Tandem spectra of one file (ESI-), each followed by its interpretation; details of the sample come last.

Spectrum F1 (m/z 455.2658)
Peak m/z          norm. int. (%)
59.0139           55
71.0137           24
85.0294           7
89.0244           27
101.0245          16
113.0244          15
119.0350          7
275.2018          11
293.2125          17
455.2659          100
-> C24H39O8-; most likely C24H40O8 as [M-H]-. No structure assigned. Estimated probability 0.99. Energy setting: 27.5.
Peak formulas, by exact mass: m/z 455.2659 precursor; m/z 293.2125 C18H29O3-; m/z 275.2018 C18H27O2-; m/z 119.0350 C4H7O4-; m/z 113.0244 C5H5O3-; m/z 101.0245 C4H5O3-; m/z 89.0244 C3H5O3-; m/z 85.0294 C4H5O2-; m/z 71.0137 C3H3O2-; m/z 59.0139 C2H3O2-

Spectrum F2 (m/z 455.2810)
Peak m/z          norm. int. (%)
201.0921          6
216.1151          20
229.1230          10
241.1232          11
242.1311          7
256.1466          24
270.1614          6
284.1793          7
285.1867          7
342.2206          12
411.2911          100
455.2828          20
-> C28H39O5-; most likely C28H40O5 as [M-H]-. No structure assigned. Estimated probability 0.99. Energy setting: 27.5.
Peak formulas, by exact mass: m/z 455.2828 precursor; m/z 411.2911 C27H39O3- (loss of CO2); m/z 342.2206 C22H30O3-•; m/z 285.1867 C19H25O2-; m/z 256.1466 C17H20O2-•; m/z 241.1232 C16H17O2-; m/z 229.1230 C15H17O2-; m/z 216.1151 C14H16O2-•; m/z 201.0921 C13H13O2-

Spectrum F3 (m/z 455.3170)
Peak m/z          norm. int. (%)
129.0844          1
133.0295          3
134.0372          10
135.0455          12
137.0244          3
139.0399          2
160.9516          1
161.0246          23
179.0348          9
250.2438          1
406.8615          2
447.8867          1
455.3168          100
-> C29H43O4-; most likely C29H44O4 as [M-H]-. No structure assigned. Class: Prenol lipids. Estimated probability 0.90. Energy setting: 27.5.
Peak formulas, by exact mass: m/z 455.3168 precursor; m/z 179.0348 C9H7O4-; m/z 161.0246 C9H5O3-; m/z 139.0399 C7H7O3-; m/z 137.0244 C7H5O3-; m/z 135.0455 C8H7O2-; m/z 134.0372 C8H6O2-•; m/z 133.0295 C8H5O2-
Ranked candidates for C29H44O4 [M-H]-: CC(CCOC(=O)C=Cc1ccc(O)c(O)c1)CCC1C(C)CCC2C(C)(C)CCCC12C (in silico): 0.18; C=C(CCCC(C)=CCOC(=O)C=Cc1ccc(O)c(O)c1)CCCC(C)CCCC(C)C: 0.14; not listed: 0.68

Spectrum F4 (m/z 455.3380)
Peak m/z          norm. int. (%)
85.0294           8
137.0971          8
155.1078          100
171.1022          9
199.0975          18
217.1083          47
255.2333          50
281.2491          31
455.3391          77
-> C26H47O6-; most likely C26H48O6 as [M-H]-. No structure assigned. Class: Fatty Acyls. Estimated probability 0.99. Energy setting: 27.5.
Peak formulas, by exact mass: m/z 455.3391 precursor; m/z 281.2491 C18H33O2-; m/z 255.2333 C16H31O2-; m/z 217.1083 C10H17O5-; m/z 199.0975 C10H15O4-; m/z 171.1022 C9H15O3-; m/z 155.1078 C9H15O2-; m/z 137.0971 C9H13O-; m/z 85.0294 C4H5O2-
Ranked candidates for C26H48O6 [M-H]-: CCCCCCCCCCCCCCCC(=O)OC(CCCCCCCC(=O)O)C(=O)O (in silico): 0.11; CCCCCCCCCCCCCCCC(=O)OC(CCCCCCC(=O)O)CC(=O)O (in silico): 0.07; not listed: 0.82

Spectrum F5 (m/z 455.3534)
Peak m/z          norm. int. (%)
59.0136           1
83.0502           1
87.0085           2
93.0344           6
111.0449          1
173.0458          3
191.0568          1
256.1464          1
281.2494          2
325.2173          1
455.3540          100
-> Composition C30H47O3-; not identified further. Class: Prenol lipids. Estimated probability 0.97. Energy setting: 27.5.
Peak formulas, by exact mass: m/z 455.3540 precursor; m/z 325.2173 C22H29O2-; m/z 281.2494 C18H33O2-; m/z 256.1464 C17H20O2-•; m/z 111.0449 C6H7O2-; m/z 93.0344 C6H5O-; m/z 87.0085 C3H3O3-; m/z 83.0502 C5H7O-; m/z 59.0136 C2H3O2-

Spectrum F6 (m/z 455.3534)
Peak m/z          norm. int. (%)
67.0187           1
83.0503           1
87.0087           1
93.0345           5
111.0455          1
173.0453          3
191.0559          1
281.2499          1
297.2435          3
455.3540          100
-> Composition C30H47O3-; not identified further. Class: Prenol lipids. Estimated probability 0.97. Energy setting: 27.5.
Peak formulas, by exact mass: m/z 455.3540 precursor; m/z 297.2435 C18H33O3-; m/z 281.2499 C18H33O2-; m/z 111.0455 C6H7O2-; m/z 93.0345 C6H5O-; m/z 87.0087 C3H3O3-; m/z 83.0503 C5H7O-; m/z 67.0187 C4H3O-

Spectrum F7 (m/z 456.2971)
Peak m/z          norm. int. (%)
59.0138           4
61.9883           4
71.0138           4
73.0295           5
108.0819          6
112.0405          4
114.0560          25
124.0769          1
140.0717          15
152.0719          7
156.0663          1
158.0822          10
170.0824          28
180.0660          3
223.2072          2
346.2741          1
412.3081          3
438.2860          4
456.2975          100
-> Best ion formula, uncertain: C24H42NO7-. Estimated probability 0.61. Energy setting: 27.5.
Peak formulas, by exact mass: m/z 456.2975 precursor; m/z 438.2860 C24H40NO6- (loss of H2O); m/z 412.3081 C23H42NO5- (loss of CO2); m/z 346.2741 C22H36NO2-; m/z 223.2072 C15H27O-; m/z 180.0660 C9H10NO3-; m/z 170.0824 C8H12NO3-; m/z 158.0822 C7H12NO3-; m/z 156.0663 C7H10NO3-; m/z 152.0719 C8H10NO2-; m/z 140.0717 C7H10NO2-; m/z 124.0769 C7H10NO-; m/z 114.0560 C5H8NO2-; m/z 112.0405 C5H6NO2-; m/z 108.0819 C7H10N-; m/z 73.0295 C3H5O2-; m/z 71.0138 C3H3O2-; m/z 59.0138 C2H3O2-

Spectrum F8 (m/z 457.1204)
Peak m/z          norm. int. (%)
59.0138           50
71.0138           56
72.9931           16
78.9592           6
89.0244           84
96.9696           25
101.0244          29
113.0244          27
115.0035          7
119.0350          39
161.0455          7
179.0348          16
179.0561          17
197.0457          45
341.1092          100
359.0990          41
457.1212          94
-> Best ion formula, uncertain: C16H25O15-. Estimated probability 0.85. Energy setting: 27.5.
Peak formulas, by exact mass: m/z 457.1212 precursor; m/z 359.0990 C15H19O10- (loss of CH6O5); m/z 341.1092 C12H21O11-; m/z 197.0457 C9H9O5-; m/z 179.0561 C6H11O6-; m/z 179.0348 C9H7O4-; m/z 161.0455 C6H9O5-; m/z 119.0350 C4H7O4-; m/z 115.0035 C4H3O4-; m/z 113.0244 C5H5O3-; m/z 101.0244 C4H5O3-; m/z 89.0244 C3H5O3-; m/z 72.9931 C2HO3-; m/z 71.0138 C3H3O2-; m/z 59.0138 C2H3O2-

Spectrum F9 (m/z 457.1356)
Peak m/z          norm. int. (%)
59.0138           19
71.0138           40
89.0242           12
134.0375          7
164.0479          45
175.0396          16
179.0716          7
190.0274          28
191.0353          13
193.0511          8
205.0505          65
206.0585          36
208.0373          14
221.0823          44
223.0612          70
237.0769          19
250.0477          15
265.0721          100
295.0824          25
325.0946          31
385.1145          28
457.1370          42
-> Best ion formula, uncertain: C20H25O12-. Estimated probability 0.84. Energy setting: 27.5.
Peak formulas, by exact mass: m/z 457.1370 precursor; m/z 385.1145 C17H21O10- (loss of C3H4O2); m/z 295.0824 C14H15O7-; m/z 265.0721 C13H13O6-; m/z 250.0477 C12H10O6-•; m/z 237.0769 C12H13O5-; m/z 223.0612 C11H11O5-; m/z 221.0823 C12H13O4-; m/z 208.0373 C10H8O5-•; m/z 206.0585 C11H10O4-•; m/z 205.0505 C11H9O4-; m/z 193.0511 C10H9O4-; m/z 191.0353 C10H7O4-; m/z 190.0274 C10H6O4-•; m/z 179.0716 C10H11O3-; m/z 175.0396 C10H7O3-; m/z 164.0479 C9H8O3-•; m/z 89.0242 C3H5O3-; m/z 71.0138 C3H3O2-; m/z 59.0138 C2H3O2-

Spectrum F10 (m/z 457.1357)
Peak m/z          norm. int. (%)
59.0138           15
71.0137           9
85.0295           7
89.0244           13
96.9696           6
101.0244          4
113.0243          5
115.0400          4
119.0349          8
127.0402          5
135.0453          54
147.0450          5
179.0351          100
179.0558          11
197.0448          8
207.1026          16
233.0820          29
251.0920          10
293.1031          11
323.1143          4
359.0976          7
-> C20H25O12-; most likely C20H26O12 as [M-H]-. No structure assigned. Estimated probability 0.94. Energy setting: 27.5.
Peak formulas, by exact mass: m/z 359.0976 C15H19O10- (loss of C5H6O2); m/z 323.1143 C16H19O7-; m/z 293.1031 C15H17O6-; m/z 251.0920 C13H15O5-; m/z 233.0820 C13H13O4-; m/z 207.1026 C12H15O3-; m/z 197.0448 C9H9O5-; m/z 179.0558 C6H11O6-; m/z 179.0351 C9H7O4-; m/z 147.0450 C9H7O2-; m/z 135.0453 C8H7O2-; m/z 127.0402 C6H7O3-; m/z 119.0349 C4H7O4-; m/z 115.0400 C5H7O3-; m/z 113.0243 C5H5O3-; m/z 101.0244 C4H5O3-; m/z 89.0244 C3H5O3-; m/z 85.0295 C4H5O2-; m/z 71.0137 C3H3O2-; m/z 59.0138 C2H3O2-

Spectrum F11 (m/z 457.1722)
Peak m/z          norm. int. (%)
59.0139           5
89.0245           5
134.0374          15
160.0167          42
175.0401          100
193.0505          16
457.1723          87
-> C21H29O11-; most likely C21H30O11 as [M-H]-. No structure assigned. Estimated probability 1.00. Energy setting: 27.5.
Peak formulas, by exact mass: m/z 457.1723 precursor; m/z 193.0505 C10H9O4-; m/z 175.0401 C10H7O3-; m/z 134.0374 C8H6O2-•; m/z 89.0245 C3H5O3-; m/z 59.0139 C2H3O2-

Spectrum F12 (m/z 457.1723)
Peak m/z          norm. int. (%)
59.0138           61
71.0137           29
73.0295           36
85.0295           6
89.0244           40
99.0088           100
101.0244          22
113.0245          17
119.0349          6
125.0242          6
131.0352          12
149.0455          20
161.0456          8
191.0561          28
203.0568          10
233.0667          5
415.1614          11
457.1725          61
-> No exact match. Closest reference: Phenylethanol + Hex-Pen, OCC1(O)COC(OCC2OC(OCCc3ccccc3)C(O)C(O)C2O)C1O ([M-H]- 415.1610), shifted by +42.0106 (+C2H2O). (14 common, 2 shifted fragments) That gives C21H30O11 ([M-H]-). Reads as an acetyl group added. Treat the relationship as a lead only. Energy setting: 27.5.
Peak formulas, by exact mass: m/z 457.1725 precursor; m/z 233.0667 C9H13O7-; m/z 203.0568 C8H11O6-; m/z 191.0561 C7H11O6-; m/z 161.0456 C6H9O5-; m/z 149.0455 C5H9O5-; m/z 131.0352 C5H7O4-; m/z 125.0242 C6H5O3-; m/z 119.0349 C4H7O4-; m/z 113.0245 C5H5O3-; m/z 101.0244 C4H5O3-; m/z 99.0088 C4H3O3-; m/z 89.0244 C3H5O3-; m/z 85.0295 C4H5O2-; m/z 73.0295 C3H5O2-; m/z 71.0137 C3H3O2-; m/z 59.0138 C2H3O2-

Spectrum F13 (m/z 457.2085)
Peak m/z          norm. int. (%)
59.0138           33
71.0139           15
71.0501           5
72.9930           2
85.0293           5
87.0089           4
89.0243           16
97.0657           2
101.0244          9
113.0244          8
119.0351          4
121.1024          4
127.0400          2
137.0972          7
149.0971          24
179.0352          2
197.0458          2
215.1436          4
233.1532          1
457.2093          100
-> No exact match. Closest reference: Lusitanicoside, C=CCc1ccc(OC2OC(COC3OC(C)C(O)C(O)C3O)C(O)C(O)C2O)cc1 ([M-H]- 441.1766), shifted by +16.0313 (+CH4). (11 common, 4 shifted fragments) Ion C22H33O10-, neutral C22H34O10. The scaffold is a hypothesis. Energy setting: 27.5.
Peak formulas, by exact mass: m/z 457.2093 precursor; m/z 149.0971 C10H13O-; m/z 127.0400 C6H7O3-; m/z 119.0351 C4H7O4-; m/z 113.0244 C5H5O3-; m/z 101.0244 C4H5O3-; m/z 97.0657 C6H9O-; m/z 89.0243 C3H5O3-; m/z 87.0089 C3H3O3-; m/z 85.0293 C4H5O2-; m/z 72.9930 C2HO3-; m/z 71.0501 C4H7O-; m/z 71.0139 C3H3O2-; m/z 59.0138 C2H3O2-

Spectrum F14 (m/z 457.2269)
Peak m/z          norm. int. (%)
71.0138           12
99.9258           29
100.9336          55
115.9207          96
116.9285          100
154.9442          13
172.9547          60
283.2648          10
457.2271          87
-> No confident match or formula. Energy setting: 27.5.

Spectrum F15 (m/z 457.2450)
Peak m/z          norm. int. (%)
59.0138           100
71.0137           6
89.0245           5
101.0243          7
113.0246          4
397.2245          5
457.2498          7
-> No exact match. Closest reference: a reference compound, CC1=CC2C(CC1OC1OC(CO)C(O)C(O)C1O)C(C)CC(=O)C2C(C)C ([M+HCOO]- 443.2287), shifted by +14.0157 (+CH2). 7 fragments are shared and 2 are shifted. Likely C22H36O7, observed as [M+HCOO]-. Probably one more CH2 (methylated form or homolog); the site is not known. Energy setting: 27.5.
Peak formulas, by exact mass: m/z 457.2498 precursor; m/z 397.2245 C21H33O7- (loss of C2H4O2); m/z 113.0246 C5H5O3-; m/z 101.0243 C4H5O3-; m/z 89.0245 C3H5O3-; m/z 71.0137 C3H3O2-; m/z 59.0138 C2H3O2-

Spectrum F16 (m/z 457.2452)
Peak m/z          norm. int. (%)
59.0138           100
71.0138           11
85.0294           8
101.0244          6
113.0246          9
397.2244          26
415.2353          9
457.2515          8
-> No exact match. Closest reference: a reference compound, CC1=CC2C(CC1OC1OC(CO)C(O)C(O)C1O)C(C)CC(=O)C2C(C)C ([M+HCOO]- 443.2287), shifted by +14.0157 (+CH2). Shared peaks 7, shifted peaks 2. That gives C22H36O7 ([M+HCOO]-). Likely change: one more CH2 (methylated form or homolog). The formula is firmer than the structure. Energy setting: 27.5.
Peak formulas, by exact mass: m/z 397.2244 C21H33O7- (loss of C2H4O2); m/z 113.0246 C5H5O3-; m/z 101.0244 C4H5O3-; m/z 85.0294 C4H5O2-; m/z 71.0138 C3H3O2-; m/z 59.0138 C2H3O2-

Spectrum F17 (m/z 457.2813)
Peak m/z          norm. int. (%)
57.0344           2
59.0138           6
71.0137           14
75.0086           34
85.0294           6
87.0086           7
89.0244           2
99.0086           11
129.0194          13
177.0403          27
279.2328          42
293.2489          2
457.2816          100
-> Composition C24H41O8-; not identified further. Class: Fatty Acyls. Estimated probability 1.00. Energy setting: 27.5.
Peak formulas, by exact mass: m/z 457.2816 precursor; m/z 293.2489 C19H33O2-; m/z 279.2328 C18H31O2-; m/z 177.0403 C6H9O6-; m/z 129.0194 C5H5O4-; m/z 99.0086 C4H3O3-; m/z 89.0244 C3H5O3-; m/z 87.0086 C3H3O3-; m/z 85.0294 C4H5O2-; m/z 75.0086 C2H3O3-; m/z 71.0137 C3H3O2-; m/z 59.0138 C2H3O2-; m/z 57.0344 C3H5O-

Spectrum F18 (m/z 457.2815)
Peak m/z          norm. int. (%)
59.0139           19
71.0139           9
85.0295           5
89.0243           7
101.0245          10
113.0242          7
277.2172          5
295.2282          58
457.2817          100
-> C24H41O8-; most likely C24H42O8 as [M-H]-. No structure assigned. Class: Fatty Acyls. Estimated probability 0.97. Energy setting: 27.5.
Peak formulas, by exact mass: m/z 457.2817 precursor; m/z 295.2282 C18H31O3-; m/z 277.2172 C18H29O2-; m/z 113.0242 C5H5O3-; m/z 101.0245 C4H5O3-; m/z 89.0243 C3H5O3-; m/z 85.0295 C4H5O2-; m/z 71.0139 C3H3O2-; m/z 59.0139 C2H3O2-

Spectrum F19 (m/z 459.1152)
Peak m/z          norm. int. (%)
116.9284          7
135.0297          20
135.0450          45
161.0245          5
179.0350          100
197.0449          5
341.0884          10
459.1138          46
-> C19H23O13-; most likely C19H24O13 as [M-H]-. No structure assigned. Estimated probability 0.97. Energy setting: 27.5.
Peak formulas, by exact mass: m/z 459.1138 precursor; m/z 341.0884 C15H17O9-; m/z 197.0449 C9H9O5-; m/z 179.0350 C9H7O4-; m/z 161.0245 C9H5O3-; m/z 135.0450 C8H7O2-; m/z 135.0297 C4H7O5-

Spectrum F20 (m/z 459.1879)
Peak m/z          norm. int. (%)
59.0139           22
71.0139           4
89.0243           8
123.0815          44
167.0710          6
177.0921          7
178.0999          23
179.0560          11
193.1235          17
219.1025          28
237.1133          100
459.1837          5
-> Composition C21H31O11-; not identified further. Estimated probability 0.95. Energy setting: 27.5.
Peak formulas, by exact mass: m/z 459.1837 precursor; m/z 237.1133 C13H17O4-; m/z 219.1025 C13H15O3-; m/z 193.1235 C12H17O2-; m/z 179.0560 C6H11O6-; m/z 178.0999 C11H14O2-•; m/z 177.0921 C11H13O2-; m/z 167.0710 C9H11O3-; m/z 123.0815 C8H11O-; m/z 89.0243 C3H5O3-; m/z 71.0139 C3H3O2-; m/z 59.0139 C2H3O2-

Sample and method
Source given for the study: Coptis chinensis
Acquired on: Q Exactive
Dataset: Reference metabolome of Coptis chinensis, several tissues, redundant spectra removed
